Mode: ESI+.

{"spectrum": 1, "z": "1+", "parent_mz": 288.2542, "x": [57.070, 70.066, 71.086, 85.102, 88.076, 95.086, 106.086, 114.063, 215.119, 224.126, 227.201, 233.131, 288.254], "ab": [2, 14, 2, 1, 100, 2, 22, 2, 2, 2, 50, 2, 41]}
[M+H]+ of Lauryl diethanolamide (C16H33NO3); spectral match. CCCCCCCCCCCC(=O)N(CCO)CCO Chain isomers are possible. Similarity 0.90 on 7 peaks. Elutes at 6.5 min.
Annotated peaks: 288.254: precursor; 227.201: C14H27O2+ (loss of C2H7NO); 106.086: C4H12NO2+ (loss of C12H22O); 95.086: C7H11+ (loss of C9H23NO3); 88.076: C4H10NO+; 85.102: C6H13+; 71.086: C5H11+; 70.066: C4H8N+

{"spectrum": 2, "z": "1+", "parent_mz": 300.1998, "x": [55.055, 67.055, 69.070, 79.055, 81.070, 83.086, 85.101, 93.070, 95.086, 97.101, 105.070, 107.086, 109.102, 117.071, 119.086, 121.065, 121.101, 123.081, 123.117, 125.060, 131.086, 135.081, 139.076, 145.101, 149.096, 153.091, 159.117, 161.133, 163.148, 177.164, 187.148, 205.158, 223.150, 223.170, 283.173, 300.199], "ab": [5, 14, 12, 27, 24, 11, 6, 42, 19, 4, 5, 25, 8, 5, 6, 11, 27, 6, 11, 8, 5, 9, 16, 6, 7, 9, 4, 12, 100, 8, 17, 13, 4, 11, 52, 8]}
The ion is C16H30NO2S+. (p = 0.93). Elutes at 6.1 min.
Annotated peaks: 300.199: precursor; 283.173: C16H27O2S+ (loss of NH3); 223.170: C14H23O2+ (loss of C2H7NS); 205.158: C14H21O+ (loss of C2H9NOS); 187.148: C14H19+ (loss of C2H11NO2S); 177.164: C13H21+ (loss of C3H9NO2S); 163.148: C12H19+ (loss of C4H11NO2S); 161.133: C12H17+ (loss of C4H13NO2S); 159.117: C12H15+ (loss of C4H15NO2S); 153.091: C9H13O2+ (loss of C7H17NS); 149.096: C10H13O+ (loss of C6H17NOS); 145.101: C11H13+ (loss of C5H17NO2S); 139.076: C8H11O2+ (loss of C8H19NS); 135.081: C9H11O+ (loss of C7H19NOS); 131.086: C10H11+ (loss of C6H19NO2S); 125.060: C7H9O2+ (loss of C9H21NS); 123.117: C9H15+ (loss of C7H15NO2S); 123.081: C8H11O+ (loss of C8H19NOS); 121.101: C9H13+ (loss of C7H17NO2S); 121.065: C8H9O+ (loss of C8H21NOS); 119.086: C9H11+ (loss of C7H19NO2S); 117.071: C9H9+ (loss of C7H21NO2S); 109.102: C8H13+ (loss of C8H17NO2S); 107.086: C8H11+ (loss of C8H19NO2S); 105.070: C8H9+ (loss of C8H21NO2S); 97.101: C7H13+; 95.086: C7H11+; 93.070: C7H9+; 85.101: C6H13+; 83.086: C6H11+; 81.070: C6H9+; 79.055: C6H7+; 69.070: C5H9+; 67.055: C5H7+; 55.055: C4H7+

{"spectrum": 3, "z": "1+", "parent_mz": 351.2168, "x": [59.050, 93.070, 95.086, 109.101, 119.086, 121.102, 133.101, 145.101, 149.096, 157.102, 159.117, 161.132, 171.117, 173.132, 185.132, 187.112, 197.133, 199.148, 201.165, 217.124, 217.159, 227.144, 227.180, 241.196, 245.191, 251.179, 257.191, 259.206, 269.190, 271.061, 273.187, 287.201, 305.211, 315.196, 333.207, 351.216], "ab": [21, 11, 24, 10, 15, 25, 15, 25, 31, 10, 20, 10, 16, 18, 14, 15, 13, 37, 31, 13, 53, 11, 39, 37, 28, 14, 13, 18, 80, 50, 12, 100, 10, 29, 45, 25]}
The ion is C20H31O5+. (p = 1.00). Elutes at 6.4 min.
Annotated peaks: 351.216: precursor; 333.207: C20H29O4+ (loss of H2O); 315.196: C20H27O3+ (loss of 2 H2O); 305.211: C19H29O3+ (loss of CH2O2); 287.201: C19H27O2+ (loss of CH2O2 + H2O); 269.190: C19H25O+ (loss of CH6O4); 259.206: C18H27O+ (loss of C2H4O4); 257.191: C18H25O+ (loss of C2H6O4); 245.191: C17H25O+ (loss of C3H6O4); 241.196: C18H25+ (loss of C2H6O5); 227.180: C17H23+ (loss of C3H8O5); 217.159: C15H21O+ (loss of C5H10O4); 201.165: C15H21+ (loss of C5H10O5); 199.148: C15H19+ (loss of C5H12O5); 187.112: C13H15O+ (loss of C7H16O4); 173.132: C13H17+ (loss of C7H14O5); 171.117: C13H15+ (loss of C7H16O5); 161.132: C12H17+ (loss of C8H14O5); 159.117: C12H15+ (loss of C8H16O5); 157.102: C12H13+ (loss of C8H18O5); 149.096: C10H13O+; 145.101: C11H13+; 133.101: C10H13+; 121.102: C9H13+; 119.086: C9H11+; 109.101: C8H13+; 95.086: C7H11+; 93.070: C7H9+; 59.050: C3H7O+

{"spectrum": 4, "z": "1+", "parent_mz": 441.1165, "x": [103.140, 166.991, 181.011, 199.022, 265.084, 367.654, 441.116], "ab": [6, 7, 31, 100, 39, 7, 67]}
C21H22NaO9+; most likely C21H22O9 as [M+Na]+. No structure assigned. (p = 0.99). Elutes at 4.4 min.
Possible structures for C21H22O9 [M+Na]+ (probability): 0.12 Equol 4'-O-glucuronide, O=C(O)C1OC(Oc2ccc(C3COc4cc(O)ccc4C3)cc2)C(O)C(O)C1O; 0.10 Equol 7-O-glucuronide, O=C(O)C1OC(Oc2ccc3c(c2)OCC(c2ccc(O)cc2)C3)C(O)C(O)C1O; 0.78 none of these
Annotated peaks: 441.116: precursor; 265.084: C15H14NaO3+ (loss of C6H8O6); 199.022: C6H8NaO6+; 181.011: C6H6NaO5+

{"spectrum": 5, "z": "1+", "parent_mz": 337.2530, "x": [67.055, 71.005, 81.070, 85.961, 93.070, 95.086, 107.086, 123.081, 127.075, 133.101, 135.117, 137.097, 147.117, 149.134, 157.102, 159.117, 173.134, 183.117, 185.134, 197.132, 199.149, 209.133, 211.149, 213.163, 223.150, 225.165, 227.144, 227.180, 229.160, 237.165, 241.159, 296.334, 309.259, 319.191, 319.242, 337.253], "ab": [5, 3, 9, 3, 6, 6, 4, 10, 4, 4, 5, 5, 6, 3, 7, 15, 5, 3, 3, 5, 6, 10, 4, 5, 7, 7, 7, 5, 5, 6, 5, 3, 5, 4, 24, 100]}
Best ion formula, uncertain: C24H33O+. May be an in-source fragment. (p = 0.69). Elutes at 6.5 min.
Annotated peaks: 337.253: precursor; 319.242: C24H31+ (loss of H2O); 241.159: C17H21O+ (loss of C7H12); 237.165: C18H21+ (loss of C6H12O); 229.160: C16H21O+ (loss of C8H12); 227.180: C17H23+ (loss of C7H10O); 227.144: C16H19O+ (loss of C8H14); 225.165: C17H21+ (loss of C7H12O); 211.149: C16H19+ (loss of C8H14O); 209.133: C16H17+ (loss of C8H16O); 199.149: C15H19+ (loss of C9H14O); 197.132: C15H17+ (loss of C9H16O); 183.117: C14H15+ (loss of C10H18O); 173.134: C13H17+ (loss of C11H16O); 159.117: C12H15+ (loss of C12H18O); 157.102: C12H13+ (loss of C12H20O); 149.134: C11H17+ (loss of C13H16O); 147.117: C11H15+ (loss of C13H18O); 137.097: C9H13O+; 135.117: C10H15+; 133.101: C10H13+; 123.081: C8H11O+; 107.086: C8H11+; 95.086: C7H11+; 93.070: C7H9+; 81.070: C6H9+; 67.055: C5H7+

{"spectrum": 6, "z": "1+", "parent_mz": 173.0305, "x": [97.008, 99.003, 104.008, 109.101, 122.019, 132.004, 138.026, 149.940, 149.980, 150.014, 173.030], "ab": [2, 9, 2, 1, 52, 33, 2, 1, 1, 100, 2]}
Unassigned. Elutes at 4.7 min.

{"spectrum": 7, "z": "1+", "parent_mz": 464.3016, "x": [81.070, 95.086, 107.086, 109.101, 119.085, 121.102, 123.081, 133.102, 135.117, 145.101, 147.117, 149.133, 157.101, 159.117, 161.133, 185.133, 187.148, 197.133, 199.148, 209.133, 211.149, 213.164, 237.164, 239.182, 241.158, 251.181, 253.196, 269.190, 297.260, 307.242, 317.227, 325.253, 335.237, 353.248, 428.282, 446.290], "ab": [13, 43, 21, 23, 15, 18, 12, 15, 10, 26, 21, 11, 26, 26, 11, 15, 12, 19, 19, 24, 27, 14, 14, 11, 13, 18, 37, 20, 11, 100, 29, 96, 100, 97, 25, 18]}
C26H42NO6+; most likely C26H41NO6 as [M+H]+. No structure assigned. (p = 0.96). Elutes at 6.0 min.
Possible structures for C26H41NO6 [M+H]+ (probability): 0.11 CC(=CCC(=O)NCC(=O)O)C1CCC2C3C(O)C(O)C4CC(O)CCC4(C)C3CCC12C (in silico); 0.89 none of these
Annotated peaks: 446.290: C26H40NO5+ (loss of H2O); 428.282: C26H38NO4+ (loss of 2 H2O); 353.248: C24H33O2+ (loss of C2H9NO4); 335.237: C24H31O+ (loss of C2H11NO5); 325.253: C23H33O+ (loss of C3H9NO5); 317.227: C24H29+ (loss of C2H13NO6); 307.242: C23H31+ (loss of C3H11NO6); 269.190: C19H25O+ (loss of C7H17NO5); 253.196: C19H25+; 251.181: C19H23+; 237.164: C18H21+; 213.164: C16H21+; 211.149: C16H19+; 209.133: C16H17+; 199.148: C15H19+; 197.133: C15H17+; 187.148: C14H19+; 185.133: C14H17+; 161.133: C12H17+; 159.117: C12H15+; 157.101: C12H13+; 149.133: C11H17+; 147.117: C11H15+; 145.101: C11H13+; 135.117: C10H15+; 133.102: C10H13+; 123.081: C8H11O+; 121.102: C9H13+; 119.085: C9H11+; 109.101: C8H13+; 107.086: C8H11+; 95.086: C7H11+; 81.070: C6H9+

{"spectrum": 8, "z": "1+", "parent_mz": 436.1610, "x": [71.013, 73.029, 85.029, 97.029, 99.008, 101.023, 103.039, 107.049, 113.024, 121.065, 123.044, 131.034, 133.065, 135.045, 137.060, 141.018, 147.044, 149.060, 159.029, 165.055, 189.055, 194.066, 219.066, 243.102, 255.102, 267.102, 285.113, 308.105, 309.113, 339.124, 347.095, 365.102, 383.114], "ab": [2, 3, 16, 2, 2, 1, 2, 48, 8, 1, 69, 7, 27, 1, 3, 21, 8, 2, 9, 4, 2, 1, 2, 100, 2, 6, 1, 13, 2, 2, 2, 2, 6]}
C21H26NO9+; most likely C21H22O9 as [M+NH4]+. No structure assigned. Class: Isoflavonoids. (p = 1.00). Elutes at 4.4 min.
Possible structures for C21H22O9 [M+NH4]+ (probability): 0.27 Equol 7-O-glucuronide, O=C(O)C1OC(Oc2ccc3c(c2)OCC(c2ccc(O)cc2)C3)C(O)C(O)C1O; 0.09 Equol 4'-O-glucuronide, O=C(O)C1OC(Oc2ccc(C3COc4cc(O)ccc4C3)cc2)C(O)C(O)C1O; 0.64 none of these
Annotated peaks: 383.114: C21H19O7+ (loss of 2 H2O + NH3); 308.105: C19H16O4+•; 267.102: C17H15O3+ (loss of C4H11NO6); 243.102: C15H15O3+ (loss of C6H11NO6); 159.029: C6H7O5+; 147.044: C9H7O2+; 141.018: C6H5O4+; 133.065: C9H9O+; 131.034: C5H7O4+; 123.044: C7H7O2+; 113.024: C5H5O3+; 107.049: C7H7O+; 85.029: C4H5O2+

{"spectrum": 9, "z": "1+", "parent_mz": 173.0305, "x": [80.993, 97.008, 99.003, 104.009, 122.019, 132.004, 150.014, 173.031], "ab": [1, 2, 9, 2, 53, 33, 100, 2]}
Unknown. Elutes at 5.8 min.

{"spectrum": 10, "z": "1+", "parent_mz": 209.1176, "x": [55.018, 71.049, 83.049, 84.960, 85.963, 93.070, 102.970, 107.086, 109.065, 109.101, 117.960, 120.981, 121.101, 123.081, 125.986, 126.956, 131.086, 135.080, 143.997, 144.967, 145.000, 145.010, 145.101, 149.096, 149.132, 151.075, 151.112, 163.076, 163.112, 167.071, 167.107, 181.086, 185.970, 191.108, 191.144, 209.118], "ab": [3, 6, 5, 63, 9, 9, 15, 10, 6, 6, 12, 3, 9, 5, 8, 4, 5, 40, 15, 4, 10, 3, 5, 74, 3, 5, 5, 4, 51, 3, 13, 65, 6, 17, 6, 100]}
The ion is C12H17O3+. (p = 0.99). Elutes at 5.0 min.
Annotated peaks: 209.118: precursor; 191.108: C12H15O2+ (loss of H2O); 181.086: C10H13O3+ (loss of C2H4); 167.107: C10H15O2+ (loss of C2H2O); 167.071: C9H11O3+ (loss of C3H6); 163.112: C11H15O+ (loss of CH2O2); 163.076: C10H11O2+ (loss of C2H6O); 151.112: C10H15O+ (loss of C2H2O2); 151.075: C9H11O2+ (loss of C3H6O); 149.096: C10H13O+ (loss of C2H4O2); 145.101: C11H13+ (loss of CH2O2 + H2O); 135.080: C9H11O+ (loss of C3H6O2); 131.086: C10H11+ (loss of C2H6O3); 123.081: C8H11O+ (loss of C4H6O2); 121.101: C9H13+ (loss of C3H4O3); 109.101: C8H13+ (loss of C4H4O3); 109.065: C7H9O+ (loss of C5H8O2); 107.086: C8H11+ (loss of C4H6O3); 93.070: C7H9+ (loss of C5H8O3); 83.049: C5H7O+ (loss of C7H10O2); 71.049: C4H7O+ (loss of C8H10O2); 55.018: C3H3O+ (loss of C9H14O2)

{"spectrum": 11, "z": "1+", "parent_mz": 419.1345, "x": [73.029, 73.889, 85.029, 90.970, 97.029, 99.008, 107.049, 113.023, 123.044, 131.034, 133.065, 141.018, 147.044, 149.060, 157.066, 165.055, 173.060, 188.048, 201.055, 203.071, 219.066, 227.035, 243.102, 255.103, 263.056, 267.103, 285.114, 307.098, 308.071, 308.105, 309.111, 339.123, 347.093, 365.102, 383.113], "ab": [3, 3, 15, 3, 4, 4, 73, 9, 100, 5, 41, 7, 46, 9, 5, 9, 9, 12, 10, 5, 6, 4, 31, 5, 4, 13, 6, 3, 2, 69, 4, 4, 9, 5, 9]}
C21H23O9+; most likely C21H22O9 as [M+H]+. No structure assigned. (p = 0.89). Elutes at 4.4 min.
Possible structures for C21H22O9 [M+H]+ (probability): 0.48 Equol 7-O-glucuronide, O=C(O)C1OC(Oc2ccc3c(c2)OCC(c2ccc(O)cc2)C3)C(O)C(O)C1O; 0.11 Equol 4'-O-glucuronide, O=C(O)C1OC(Oc2ccc(C3COc4cc(O)ccc4C3)cc2)C(O)C(O)C1O; 0.41 none of these
Annotated peaks: 383.113: C21H19O7+ (loss of 2 H2O); 365.102: C21H17O6+ (loss of 3 H2O); 347.093: C21H15O5+ (loss of H8O4); 339.123: C20H19O5+ (loss of CH4O4); 308.105: C19H16O4+•; 267.103: C17H15O3+ (loss of C4H8O6); 255.103: C16H15O3+ (loss of C5H8O6); 243.102: C15H15O3+ (loss of C6H8O6); 227.035: C13H7O4+ (loss of C8H16O5); 219.066: C12H11O4+; 203.071: C12H11O3+; 201.055: C12H9O3+; 188.048: C11H8O3+•; 173.060: C11H9O2+; 165.055: C9H9O3+; 157.066: C11H9O+; 149.060: C9H9O2+; 147.044: C9H7O2+; 141.018: C6H5O4+; 133.065: C9H9O+; 131.034: C5H7O4+; 123.044: C7H7O2+; 113.023: C5H5O3+; 107.049: C7H7O+; 99.008: C4H3O3+; 85.029: C4H5O2+

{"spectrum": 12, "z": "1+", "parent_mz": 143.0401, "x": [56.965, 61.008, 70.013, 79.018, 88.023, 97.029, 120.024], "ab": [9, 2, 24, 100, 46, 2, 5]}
Unknown. Elutes at 5.6 min.

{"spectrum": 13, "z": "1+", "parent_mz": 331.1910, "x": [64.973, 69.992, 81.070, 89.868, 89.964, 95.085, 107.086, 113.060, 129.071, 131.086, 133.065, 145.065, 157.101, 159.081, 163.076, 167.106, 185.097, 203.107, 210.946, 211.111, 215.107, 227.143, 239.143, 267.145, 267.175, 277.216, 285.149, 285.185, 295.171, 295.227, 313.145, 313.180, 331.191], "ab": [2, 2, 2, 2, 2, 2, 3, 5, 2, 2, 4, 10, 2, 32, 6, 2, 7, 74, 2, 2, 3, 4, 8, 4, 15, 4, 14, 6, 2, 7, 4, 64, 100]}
The ion is C20H27O4+. Class: Prenol lipids. (p = 1.00). Elutes at 6.5 min.
Annotated peaks: 331.191: precursor; 313.180: C20H25O3+ (loss of H2O); 285.185: C19H25O2+ (loss of CH2O2); 285.149: C18H21O3+ (loss of C2H6O); 267.175: C19H23O+ (loss of CH2O2 + H2O); 239.143: C17H19O+ (loss of C3H8O3); 227.143: C16H19O+ (loss of C4H8O3); 215.107: C14H15O2+ (loss of C6H12O2); 203.107: C13H15O2+ (loss of C7H12O2); 185.097: C13H13O+ (loss of C7H14O3); 163.076: C10H11O2+ (loss of C10H16O2); 159.081: C11H11O+ (loss of C9H16O3); 145.065: C10H9O+ (loss of C10H18O3); 133.065: C9H9O+ (loss of C11H18O3); 113.060: C6H9O2+

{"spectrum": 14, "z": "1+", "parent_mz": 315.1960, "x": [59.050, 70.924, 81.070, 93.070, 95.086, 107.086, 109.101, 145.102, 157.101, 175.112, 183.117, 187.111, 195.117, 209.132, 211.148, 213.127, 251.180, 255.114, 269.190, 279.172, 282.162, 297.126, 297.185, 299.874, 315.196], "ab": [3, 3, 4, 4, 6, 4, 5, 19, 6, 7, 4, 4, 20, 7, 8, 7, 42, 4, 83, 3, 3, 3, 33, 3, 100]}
The ion is C20H27O3+. (p = 1.00). Elutes at 6.1 min.
Annotated peaks: 315.196: precursor; 297.185: C20H25O2+ (loss of H2O); 269.190: C19H25O+ (loss of CH2O2); 251.180: C19H23+ (loss of CH2O2 + H2O); 213.127: C15H17O+ (loss of C5H10O2); 211.148: C16H19+ (loss of C4H8O3); 209.132: C16H17+ (loss of C4H10O3); 195.117: C15H15+ (loss of C5H12O3); 187.111: C13H15O+ (loss of C7H12O2); 183.117: C14H15+ (loss of C6H12O3); 175.112: C12H15O+ (loss of C8H12O2); 157.101: C12H13+ (loss of C8H14O3); 145.102: C11H13+ (loss of C9H14O3); 109.101: C8H13+; 107.086: C8H11+; 95.086: C7H11+; 93.070: C7H9+; 81.070: C6H9+

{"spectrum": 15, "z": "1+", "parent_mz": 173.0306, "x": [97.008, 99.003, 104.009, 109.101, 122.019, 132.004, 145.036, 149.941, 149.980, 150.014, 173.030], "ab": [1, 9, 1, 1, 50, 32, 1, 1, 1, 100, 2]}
No annotation. Elutes at 5.1 min.

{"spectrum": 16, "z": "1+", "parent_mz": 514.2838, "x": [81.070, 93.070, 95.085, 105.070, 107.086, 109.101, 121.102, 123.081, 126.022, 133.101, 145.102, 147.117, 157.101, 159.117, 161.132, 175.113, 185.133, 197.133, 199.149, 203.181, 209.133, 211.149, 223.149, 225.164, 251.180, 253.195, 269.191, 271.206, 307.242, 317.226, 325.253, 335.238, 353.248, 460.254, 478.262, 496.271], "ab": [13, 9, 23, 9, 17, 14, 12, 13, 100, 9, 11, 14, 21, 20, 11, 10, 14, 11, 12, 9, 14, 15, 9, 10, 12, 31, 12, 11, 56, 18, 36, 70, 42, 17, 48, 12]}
C26H44NO7S+; most likely C26H43NO7S as [M+H]+. No structure assigned. (p = 0.96). Elutes at 6.3 min.
Possible structures for C26H43NO7S [M+H]+ (probability): 0.17 CC(=CCC(=O)NCCS(=O)(=O)O)C1CCC2C3C(O)C(O)C4CC(O)CCC4(C)C3CCC12C (in silico); 0.04 CC(=CCC(=O)NCCS(=O)(=O)O)C1CCC2C3C(O)CC4CC(O)CCC4(C)C3CC(O)C12C (in silico); 0.79 none of these
Annotated peaks: 478.262: C26H40NO5S+ (loss of 2 H2O); 353.248: C24H33O2+ (loss of C2H11NO5S); 335.238: C24H31O+ (loss of C2H13NO6S); 325.253: C23H33O+ (loss of C3H11NO6S); 307.242: C23H31+; 271.206: C19H27O+; 269.191: C19H25O+; 253.195: C19H25+; 251.180: C19H23+; 225.164: C17H21+; 223.149: C17H19+; 211.149: C16H19+; 209.133: C16H17+; 199.149: C15H19+; 197.133: C15H17+; 185.133: C14H17+; 175.113: C12H15O+; 159.117: C12H15+; 157.101: C12H13+; 147.117: C11H15+; 145.102: C11H13+; 133.101: C10H13+; 126.022: C2H8NO3S+; 123.081: C8H11O+; 121.102: C9H13+; 109.101: C8H13+; 107.086: C8H11+; 105.070: C8H9+; 95.085: C7H11+; 93.070: C7H9+; 81.070: C6H9+

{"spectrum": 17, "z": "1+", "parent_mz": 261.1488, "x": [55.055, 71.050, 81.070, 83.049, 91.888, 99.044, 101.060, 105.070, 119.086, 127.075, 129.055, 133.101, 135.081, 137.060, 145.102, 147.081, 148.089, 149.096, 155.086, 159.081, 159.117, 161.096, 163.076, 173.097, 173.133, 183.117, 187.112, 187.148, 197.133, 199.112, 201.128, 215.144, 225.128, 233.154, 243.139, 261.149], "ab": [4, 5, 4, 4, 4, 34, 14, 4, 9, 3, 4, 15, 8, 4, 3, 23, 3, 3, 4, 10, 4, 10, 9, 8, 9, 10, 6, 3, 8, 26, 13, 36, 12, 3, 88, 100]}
C16H21O3+; most likely C16H20O3 as [M+H]+. No structure assigned. (p = 0.81). Elutes at 5.9 min.
Possible structures (probability): 0.07 CC(O)C=CC1C=CC(=O)C1=CCCCCCC(=O)O as [M+H-H2O]+; 0.05 CC=CCC1C=CC(=O)C1=CCC1CCCC(=O)O1 as [M+H]+; 0.88 none of these
Annotated peaks: 261.149: precursor; 243.139: C16H19O2+ (loss of H2O); 225.128: C16H17O+ (loss of 2 H2O); 215.144: C15H19O+ (loss of CH2O2); 201.128: C14H17O+ (loss of C2H4O2); 199.112: C14H15O+ (loss of C2H6O2); 197.133: C15H17+ (loss of CH2O2 + H2O); 187.112: C13H15O+ (loss of C3H6O2); 183.117: C14H15+ (loss of C2H6O3); 173.133: C13H17+ (loss of C3H4O3); 173.097: C12H13O+ (loss of C4H8O2); 163.076: C10H11O2+ (loss of C6H10O); 161.096: C11H13O+ (loss of C5H8O2); 159.081: C11H11O+ (loss of C5H10O2); 155.086: C12H11+ (loss of C4H10O3); 147.081: C10H11O+ (loss of C6H10O2); 137.060: C8H9O2+ (loss of C8H12O); 135.081: C9H11O+ (loss of C7H10O2); 133.101: C10H13+ (loss of C6H8O3); 129.055: C6H9O3+ (loss of C10H12); 119.086: C9H11+ (loss of C7H10O3); 105.070: C8H9+ (loss of C8H12O3); 101.060: C5H9O2+ (loss of C11H12O); 99.044: C5H7O2+ (loss of C11H14O); 83.049: C5H7O+ (loss of C11H14O2); 81.070: C6H9+ (loss of C10H12O3); 71.050: C4H7O+ (loss of C12H14O2); 55.055: C4H7+

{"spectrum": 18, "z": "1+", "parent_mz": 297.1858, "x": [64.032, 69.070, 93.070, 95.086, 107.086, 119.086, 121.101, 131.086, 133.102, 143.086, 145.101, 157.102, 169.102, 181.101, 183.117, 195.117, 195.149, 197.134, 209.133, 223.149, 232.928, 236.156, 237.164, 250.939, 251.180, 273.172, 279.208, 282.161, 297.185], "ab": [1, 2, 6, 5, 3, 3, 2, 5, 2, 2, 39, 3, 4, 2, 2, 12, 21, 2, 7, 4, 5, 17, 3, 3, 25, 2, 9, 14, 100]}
The ion is C20H25O2+. (p = 1.00). Elutes at 6.1 min.
Annotated peaks: 297.185: precursor; 282.161: C19H22O2+•; 251.180: C19H23+ (loss of CH2O2); 237.164: C18H21+ (loss of C2H4O2); 236.156: C18H20+•; 223.149: C17H19+ (loss of C3H6O2); 209.133: C16H17+ (loss of C4H8O2); 195.117: C15H15+ (loss of C5H10O2); 183.117: C14H15+ (loss of C6H10O2); 181.101: C14H13+ (loss of C6H12O2); 169.102: C13H13+ (loss of C7H12O2); 157.102: C12H13+ (loss of C8H12O2); 145.101: C11H13+ (loss of C9H12O2); 143.086: C11H11+ (loss of C9H14O2); 133.102: C10H13+ (loss of C10H12O2); 131.086: C10H11+ (loss of C10H14O2); 121.101: C9H13+ (loss of C11H12O2); 119.086: C9H11+ (loss of C11H14O2); 107.086: C8H11+ (loss of C12H14O2); 95.086: C7H11+; 93.070: C7H9+; 69.070: C5H9+

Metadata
Organism or sample type: Mus musculus
Instrument: Q Exactive
Preparation in this study: Microflow LC on a Q Exactive.
Study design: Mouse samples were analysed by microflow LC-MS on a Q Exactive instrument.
Method: microflow LC, Q Exactive
Project: 07192021 samples QE data
